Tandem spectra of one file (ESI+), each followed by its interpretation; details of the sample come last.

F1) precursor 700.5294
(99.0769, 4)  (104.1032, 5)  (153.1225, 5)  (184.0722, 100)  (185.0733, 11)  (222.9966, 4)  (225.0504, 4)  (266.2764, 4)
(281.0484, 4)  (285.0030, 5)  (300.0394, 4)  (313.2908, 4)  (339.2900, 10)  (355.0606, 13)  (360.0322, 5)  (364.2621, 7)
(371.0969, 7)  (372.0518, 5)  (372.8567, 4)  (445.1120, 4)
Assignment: Best ion formula, uncertain: C39H75NO7P+. tR 9.8 min.
Peak assignments: 339.2900: C21H39O3+; 313.2908: C23H37+; 225.0504: C7H14O6P+

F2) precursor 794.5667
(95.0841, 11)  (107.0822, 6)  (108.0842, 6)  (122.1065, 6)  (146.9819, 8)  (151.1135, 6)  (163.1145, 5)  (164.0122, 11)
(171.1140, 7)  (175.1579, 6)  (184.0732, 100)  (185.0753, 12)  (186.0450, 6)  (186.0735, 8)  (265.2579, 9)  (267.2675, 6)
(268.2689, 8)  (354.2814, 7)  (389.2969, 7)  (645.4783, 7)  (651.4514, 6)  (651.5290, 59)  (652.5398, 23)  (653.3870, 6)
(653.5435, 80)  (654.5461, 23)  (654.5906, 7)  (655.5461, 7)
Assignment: Ion formula C45H81NO8P+; adduct and structure open. Likely class: Glycerophospholipids. tR 9.9 min.
Peak assignments: 652.5398: C39H75NO4P+; 267.2675: C18H35O+; 95.0841: C7H11+

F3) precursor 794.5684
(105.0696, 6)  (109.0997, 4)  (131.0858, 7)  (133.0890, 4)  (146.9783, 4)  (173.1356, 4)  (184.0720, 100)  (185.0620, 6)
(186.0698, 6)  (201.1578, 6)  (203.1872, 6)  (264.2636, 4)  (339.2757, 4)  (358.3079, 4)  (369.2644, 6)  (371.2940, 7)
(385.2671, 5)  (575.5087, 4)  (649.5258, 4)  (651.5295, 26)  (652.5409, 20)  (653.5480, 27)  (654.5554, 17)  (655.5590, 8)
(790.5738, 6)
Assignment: Ion formula C45H81NO8P+; adduct and structure open. Likely class: Glycerophospholipids. tR 10.0 min.
Peak assignments: 654.5554: C39H77NO4P+; 653.5480: C43H73O4+; 652.5409: C39H75NO4P+; 371.2940: C25H39O2+; 369.2644: C21H37O5+; 358.3079: C24H40NO+; 131.0858: C10H11+; 105.0696: C8H9+

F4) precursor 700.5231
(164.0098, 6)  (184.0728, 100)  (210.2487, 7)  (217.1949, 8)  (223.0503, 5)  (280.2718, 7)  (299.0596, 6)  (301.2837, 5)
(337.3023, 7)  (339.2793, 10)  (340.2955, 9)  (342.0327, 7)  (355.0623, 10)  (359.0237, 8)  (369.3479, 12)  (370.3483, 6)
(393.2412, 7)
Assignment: The ion is best explained as C39H75NO7P+. tR 10.1 min.
Peak assignments: 393.2412: C19H38O6P+; 370.3483: C26H44N+; 369.3479: C27H45+; 223.0503: C11H12O3P+; 217.1949: C16H25+; 164.0098: C4H7NO4P+

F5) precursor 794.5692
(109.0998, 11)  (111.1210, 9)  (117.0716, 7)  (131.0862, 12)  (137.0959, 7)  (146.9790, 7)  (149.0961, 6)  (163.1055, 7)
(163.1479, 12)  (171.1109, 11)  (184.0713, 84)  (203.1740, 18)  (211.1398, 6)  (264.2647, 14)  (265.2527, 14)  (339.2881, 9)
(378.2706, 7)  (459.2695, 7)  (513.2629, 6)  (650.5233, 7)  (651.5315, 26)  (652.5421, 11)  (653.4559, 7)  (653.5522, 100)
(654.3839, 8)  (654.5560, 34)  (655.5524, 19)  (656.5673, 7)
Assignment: Ion formula C45H81NO8P+; adduct and structure open. Likely class: Glycerophospholipids. tR 10.3 min.
Peak assignments: 653.5522: C43H73O4+; 653.4559: C37H66O7P+; 652.5421: C39H75NO4P+; 650.5233: C39H73NO4P+; 513.2629: C26H42O8P+; 339.2881: C21H39O3+; 265.2527: C18H33O+; 163.1479: C12H19+; 149.0961: C10H13O+; 137.0959: C9H13O+; 131.0862: C10H11+; 109.0998: C8H13+

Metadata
MS platform: maXis
Study design: Blood samples from antibiotic-treated mice were profiled by mass spectrometry.
Run type: blank
Method: maXis qTOF
Study: Antibiotic Mice blood 2.11.19
MassIVE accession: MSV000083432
